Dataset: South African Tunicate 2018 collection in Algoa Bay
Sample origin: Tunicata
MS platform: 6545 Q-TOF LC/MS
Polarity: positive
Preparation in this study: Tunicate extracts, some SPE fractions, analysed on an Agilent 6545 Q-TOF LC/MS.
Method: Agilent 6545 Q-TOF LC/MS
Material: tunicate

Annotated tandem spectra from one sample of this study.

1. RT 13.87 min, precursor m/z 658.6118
#1 60.044 480 C2H6NO+
#2 81.071 247 C6H9+
#3 83.086 322 C6H11+
#4 93.070 104 C7H9+
#5 119.083 177
#6 131.084 181
#7 145.102 45 C11H13+
#8 159.118 118
#9 163.144 60
#10 173.136 49
#11 175.145 242
#12 179.178 114 C13H23+
#13 187.149 42
#14 201.162 74
#15 205.199 93
#16 232.212 134
#17 245.225 73 C18H29+
#18 257.227 999 C19H29+
#19 258.231 147
#20 264.269 43 C18H34N+
#21 268.262 47 C17H34NO+
#22 275.238 814 C19H31O+
#23 276.237 83
#24 367.269 87
#25 367.376 120
#26 384.384 158 C24H50NO2+
#27 385.389 111
#28 394.363 46
#29 480.439 207 C30H58NO3+
#30 481.438 104
#31 502.750 45
#32 529.485 56
#33 549.512 58
#34 640.602 372 C43H78NO2+ loss of H2O
#35 641.601 116
#36 658.613 653 C43H80NO3+ precursor
Interpretation: Formula only (level 4): ion C43H80NO3+; adduct uncertain.

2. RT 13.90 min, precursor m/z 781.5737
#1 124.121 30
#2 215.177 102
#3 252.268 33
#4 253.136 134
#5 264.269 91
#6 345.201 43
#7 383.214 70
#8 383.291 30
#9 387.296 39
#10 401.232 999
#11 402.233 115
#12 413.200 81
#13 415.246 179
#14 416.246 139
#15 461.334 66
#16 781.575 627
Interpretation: Unknown.

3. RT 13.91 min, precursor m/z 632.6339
#1 56.050 97 C3H6N+
#2 57.071 113 C4H9+
#3 82.064 106 C5H8N+
#4 85.100 32
#5 95.086 133 C7H11+
#6 96.081 75 C6H10N+
#7 107.083 146
#8 141.057 22
#9 150.088 101
#10 251.254 38
#11 258.225 23
#12 264.270 999 C18H34N+
#13 266.284 23
#14 267.286 29
#15 278.288 142
#16 278.696 72
#17 279.295 31
#18 280.300 107 C19H38N+
#19 282.281 147
#20 292.300 194 C20H38N+
#21 296.294 303 C19H38NO+
#22 297.295 139
#23 310.304 55
#24 365.320 154
#25 392.349 74 C25H46NO2+
#26 591.343 36
#27 614.621 91 C42H80NO+ loss of H2O
Interpretation: Cer 18:1;O2/24:0, C42H83NO3, [M+H-H2O]+; ceramide by its class-specific fragments.

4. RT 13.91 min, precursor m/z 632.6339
#1 56.049 510 C3H6N+
#2 57.069 306 C4H9+
#3 60.043 371
#4 67.054 464 C5H7+
#5 69.070 999 C5H9+
#6 70.065 679 C4H8N+
#7 79.053 219 C6H7+
#8 81.069 65 C6H9+
#9 82.064 490 C5H8N+
#10 85.100 234
#11 93.069 497 C7H9+
#12 95.074 396
#13 96.080 754 C6H10N+
#14 97.063 554
#15 97.101 426 C7H13+
#16 145.101 223 C11H13+
#17 214.158 454
#18 264.270 882
#19 265.272 64
#20 266.284 179 C18H36N+
#21 272.231 120
#22 278.286 889
#23 283.111 286
#24 292.298 213 C20H38N+
Interpretation: Fragments are those of a ceramide. Mass fits Cer 42:1;O2, C42H83NO3, as [M+H-H2O]+.

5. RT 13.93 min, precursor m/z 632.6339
#1 57.072 59
#2 79.054 190 C6H7+
#3 95.085 288 C7H11+
#4 96.089 137
#5 252.269 89 C17H34N+
#6 264.266 999
#7 264.326 20
#8 264.811 110
#9 265.274 197
#10 278.284 727 C19H36N+
#11 278.319 21
#12 279.283 222
#13 282.276 181
#14 283.258 116
#15 292.056 59
#16 292.302 280
#17 293.306 434
#18 296.294 111 C19H38NO+
#19 347.231 85
#20 368.392 66
#21 393.360 59
#22 395.329 30
#23 436.406 109
#24 513.392 90
#25 602.620 78 C41H80NO+ loss of CH2O
#26 603.625 185
#27 614.624 225 C42H80NO+ loss of H2O
#28 615.629 38
#29 616.634 217
#30 618.624 62
#31 632.633 556 C42H82NO2+ precursor
Interpretation: [M+H-H2O]+ of Cer 42:1;O2, C42H83NO3 (rule-based lipid annotation). Sum composition; the individual chains are not resolved.
